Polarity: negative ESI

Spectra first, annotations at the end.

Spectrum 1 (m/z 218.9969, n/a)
m/z 139.040: 100% = C7H7O3- (SO3 lost); 124.016: 41% = C6H4O3-•; 218.997: 37% = C7H7O6S- precursor; 79.957: 16%; 54.063: 3%; 104.027: 2%; 201.836: 2%; 150.007: 2%
Spectrum 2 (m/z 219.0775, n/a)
m/z 157.077: 100% = C10H9N2- (CH2O3 lost); 68.933: 20%; 219.077: 7% = C11H11N2O3- precursor; 102.060: 1%; 69.906: 1%; 51.979: 1%; 78.979: 1%
Spectrum 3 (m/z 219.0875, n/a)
m/z 59.013: 100% = C2H3O2- (C7H12O4 lost); 159.066: 58% = C7H11O4- (C2H4O2 lost); 157.087: 29% = C8H13O3- (CH2O3 lost); 129.867: 23%; 219.087: 17% = C9H15O6- precursor; 101.101: 7%; 126.024: 7%

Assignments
1 (218.9969): Likely formula C7H8O6S ([M-H]-, ion C7H7O6S-). Likely class: Organic sulfuric acids and derivatives.
Candidates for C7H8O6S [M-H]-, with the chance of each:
- Methylpyrogallol sulfate 2, COc1cccc(OS(=O)(=O)O)c1O: 0.08
- Methylpyrogallol sulfate 1, COc1cccc(O)c1OS(=O)(=O)O: 0.08
- (4-hydroxy-2-methoxyphenyl) hydrogen sulfate, COc1cc(O)ccc1OS(=O)(=O)O: 0.04
- 2-methylpyrogallol sulfate, COc1c(O)cccc1OS(=O)(=O)O: 0.04
- something else: 0.76
2 (219.0775): Likely formula C11H12N2O3 ([M-H]-, ion C11H11N2O3-).
3 (219.0875): The ion is C9H15O6-. Likely class: Hydroxy acids and derivatives.
